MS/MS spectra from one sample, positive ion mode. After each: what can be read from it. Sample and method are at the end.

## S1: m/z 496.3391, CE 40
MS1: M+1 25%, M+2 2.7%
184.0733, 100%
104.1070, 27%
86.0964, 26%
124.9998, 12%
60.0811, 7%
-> [M+H]+ of LPC 16:0, C24H50NO7P (rule-based lipid annotation). The spectrum gives chain length, not branching or attachment site. Retention 347 s.
Fragment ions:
- 184.0733: C5H15NO4P+
- 124.9998: C2H6O4P+
- 104.1070: C5H14NO+
- 86.0964: C5H12N+
- 60.0811: C3H10N+

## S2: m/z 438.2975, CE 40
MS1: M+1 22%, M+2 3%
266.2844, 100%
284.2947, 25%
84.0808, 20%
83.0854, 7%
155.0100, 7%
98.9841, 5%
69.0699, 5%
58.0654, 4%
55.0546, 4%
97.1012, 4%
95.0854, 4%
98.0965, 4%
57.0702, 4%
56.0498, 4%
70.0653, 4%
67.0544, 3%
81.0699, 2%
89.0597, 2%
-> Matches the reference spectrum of LPE O-16:1: C21H44NO6P, ion [M+H]+. Compound class: ether lysophosphatidylethanolamine. Retention 351 s.
Fragment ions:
- 284.2947: C18H38NO+ (C3H7O5P lost)
- 266.2844: C18H36N+ (C3H9O6P lost)
- 155.0100: C3H8O5P+
- 98.9841: H4O4P+
- 98.0965: C6H12N+
- 97.1012: C7H13+
- 95.0854: C7H11+
- 84.0808: C5H10N+
- 83.0854: C6H11+
- 81.0699: C6H9+
- 70.0653: C4H8N+

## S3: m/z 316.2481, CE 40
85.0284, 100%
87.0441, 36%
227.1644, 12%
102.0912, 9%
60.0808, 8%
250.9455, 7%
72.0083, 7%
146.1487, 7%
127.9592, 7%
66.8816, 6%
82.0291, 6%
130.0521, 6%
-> Ion formula C17H34NO4+; adduct and structure open. Retention 354 s.
Fragment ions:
- 227.1644: C13H23O3+ (C4H11NO lost)
- 102.0912: C5H12NO+
- 87.0441: C4H7O2+
- 85.0284: C4H5O2+
- 82.0291: C4H4NO+
- 72.0083: C2H2NO2+
- 60.0808: C3H10N+

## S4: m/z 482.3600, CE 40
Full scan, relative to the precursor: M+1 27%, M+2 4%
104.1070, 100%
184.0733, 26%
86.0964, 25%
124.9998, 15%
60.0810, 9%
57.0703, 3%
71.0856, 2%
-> LPC O-16:0, C24H52NO6P, [M+H]+ (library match). The spectrum gives chain length, not branching or attachment site. Retention 355 s.
Fragment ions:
- 184.0733: C5H15NO4P+
- 124.9998: C2H6O4P+
- 104.1070: C5H14NO+
- 86.0964: C5H12N+
- 71.0856: C5H11+
- 60.0810: C3H10N+
- 57.0703: C4H9+

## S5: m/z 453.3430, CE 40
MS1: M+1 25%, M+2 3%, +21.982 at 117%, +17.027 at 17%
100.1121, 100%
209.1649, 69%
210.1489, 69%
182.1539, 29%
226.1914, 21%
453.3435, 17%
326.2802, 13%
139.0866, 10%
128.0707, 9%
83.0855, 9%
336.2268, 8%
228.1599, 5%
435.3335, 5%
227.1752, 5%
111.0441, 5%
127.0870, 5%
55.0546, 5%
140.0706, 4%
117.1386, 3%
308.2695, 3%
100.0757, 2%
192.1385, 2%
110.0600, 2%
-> Ion formula C24H45N4O4+; adduct and structure open. Class: Lactams. Retention 357 s.
Fragment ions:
- 453.3435: precursor
- 435.3335: C24H43N4O3+ (H2O lost)
- 326.2802: C18H36N3O2+ (C6H9NO2 lost)
- 228.1599: C12H22NO3+
- 227.1752: C12H23N2O2+
- 226.1914: C12H24N3O+
- 210.1489: C12H20NO2+
- 209.1649: C12H21N2O+
- 182.1539: C11H20NO+
- 140.0706: C7H10NO2+
- 139.0866: C7H11N2O+
- 128.0707: C6H10NO2+
- 127.0870: C6H11N2O+
- 111.0441: C6H7O2+
- 100.1121: C6H14N+
- 83.0855: C6H11+
- 55.0546: C4H7+

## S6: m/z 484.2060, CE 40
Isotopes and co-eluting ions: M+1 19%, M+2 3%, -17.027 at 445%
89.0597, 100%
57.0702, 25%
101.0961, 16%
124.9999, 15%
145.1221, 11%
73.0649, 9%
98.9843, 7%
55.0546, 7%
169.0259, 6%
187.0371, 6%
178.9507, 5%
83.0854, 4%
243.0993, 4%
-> Likely formula C16H36O11P2 ([M+NH4]+, ion C16H40NO11P2+). Class: Organic phosphoric acids and derivatives. Retention 374 s.
Chance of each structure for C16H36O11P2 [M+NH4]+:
- 21% CCCCOCCOCCOP(=O)(O)OP(=O)(O)OCCOCCOCCCC (in silico)
- 79% none of these
Fragment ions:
- 187.0371: C4H12O6P+
- 169.0259: C4H10O5P+
- 145.1221: C8H17O2+
- 124.9999: C2H6O4P+
- 101.0961: C6H13O+
- 98.9843: H4O4P+
- 89.0597: C4H9O2+
- 73.0649: C4H9O+
- 57.0702: C4H9+
- 55.0546: C4H7+

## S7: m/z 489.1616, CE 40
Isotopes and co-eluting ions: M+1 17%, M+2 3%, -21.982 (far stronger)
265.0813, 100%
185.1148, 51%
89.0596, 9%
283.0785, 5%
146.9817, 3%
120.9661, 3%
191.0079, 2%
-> Likely formula C16H36O11P2 ([M+Na]+, ion C16H36NaO11P2+). Retention 375 s.
Chance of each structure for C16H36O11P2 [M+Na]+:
- 21% CCCCOCCOCCOP(=O)(O)OP(=O)(O)OCCOCCOCCCC (in silico)
- 79% none of these
Fragment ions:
- 265.0813: C8H19NaO6P+
- 185.1148: C8H18NaO3+
- 89.0596: C4H9O2+

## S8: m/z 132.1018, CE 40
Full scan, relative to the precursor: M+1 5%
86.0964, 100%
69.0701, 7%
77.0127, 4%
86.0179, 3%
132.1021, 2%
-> Likely formula C6H13NO2 ([M+H]+, ion C6H14NO2+). Class: Carboxylic acids and derivatives. Retention 382 s.
Chance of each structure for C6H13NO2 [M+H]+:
- 48% Leucine, CC(C)CC(N)C(=O)O
- 8% Isoleucine, CCC(C)C(N)C(=O)O
- 3% Norleucine, CCCCC(N)C(=O)O
- 41% none of these
Fragment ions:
- 132.1021: precursor
- 86.0964: C5H12N+ (CH2O2 lost)
- 69.0701: C5H9+ (CH5NO2 lost)

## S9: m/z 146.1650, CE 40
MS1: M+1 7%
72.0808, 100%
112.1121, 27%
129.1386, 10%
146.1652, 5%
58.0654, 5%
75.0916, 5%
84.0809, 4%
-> [M+H]+ of spermidine (C7H19N3); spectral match. NCCCCNCCCN Regioisomers cannot be ruled out by MS2. Compound class: Organonitrogen compounds. Retention 384 s.
Fragment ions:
- 146.1652: precursor
- 129.1386: C7H17N2+ (NH3 lost)
- 75.0916: C3H11N2+ (C4H9N lost)
- 72.0808: C4H10N+ (*CCCCN)
- 58.0654: C3H8N+ (C4H12N2 lost)

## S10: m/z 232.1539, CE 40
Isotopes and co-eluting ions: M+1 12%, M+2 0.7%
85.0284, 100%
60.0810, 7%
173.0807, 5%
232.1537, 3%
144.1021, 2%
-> [M]+ of CAR 4:0, C11H22NO4; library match, given at the level the spectrum supports. The spectrum gives chain length, not branching or attachment site. Retention 427 s.
Fragment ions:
- 232.1537: precursor
- 173.0807: C8H13O4+ (C3H9N lost)
- 144.1021: C7H14NO2+ (C4H8O2 lost)
- 85.0284: C4H5O2+ (C7H17NO2 lost)
- 60.0810: C3H10N+ (C8H12O4 lost)

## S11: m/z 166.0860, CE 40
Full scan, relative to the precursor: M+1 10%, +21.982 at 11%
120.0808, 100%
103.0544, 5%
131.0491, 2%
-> Level 2: Phenylalanine | C9H11NO2 | [M+H]+ | NC(Cc1ccccc1)C(=O)O A positional isomer or stereoisomer could give the same spectrum. Retention 435 s.
Fragment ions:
- 131.0491: C9H7O+ (H2O + NH3 lost)
- 120.0808: C8H10N+ (CH2O2 lost)
- 103.0544: C8H7+ (CH5NO2 lost)

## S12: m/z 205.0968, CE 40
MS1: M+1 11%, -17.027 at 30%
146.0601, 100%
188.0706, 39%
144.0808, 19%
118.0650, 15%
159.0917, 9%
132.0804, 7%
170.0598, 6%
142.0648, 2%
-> C11H12N2O2, seen as [M+H]+. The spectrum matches Tryptophan, NC(Cc1c[nH]c2ccccc12)C(=O)O (MSI level 2). Belongs to Indoles and derivatives. Retention 436 s.
Fragment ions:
- 188.0706: C11H10NO2+ (NH3 lost)
- 170.0598: C11H8NO+ (H2O + NH3 lost)
- 159.0917: C10H11N2+ tryptophan immonium
- 146.0601: C9H8NO+ (C2H5NO lost)
- 144.0808: C10H10N+ (CH3NO2 lost)
- 142.0648: C10H8N+ (CH5NO2 lost)
- 132.0804: C9H10N+ (*Cc1c[nH]c2ccccc12)
- 118.0650: C8H8N+ (*c1c[nH]c2ccccc12)

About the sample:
Source: Mus musculus
MS platform: Thermo Q Exactive Orbitrap
Run details: genotype: myeloid Arg1 knockout (LysM-Cre; Arg1fl/fl); material: tumor interstitial fluid (pancreatic ductal adenocarcinoma); chromatography: HILIC; XBridge Amide (100 x 4.6mm,3.5um)
Data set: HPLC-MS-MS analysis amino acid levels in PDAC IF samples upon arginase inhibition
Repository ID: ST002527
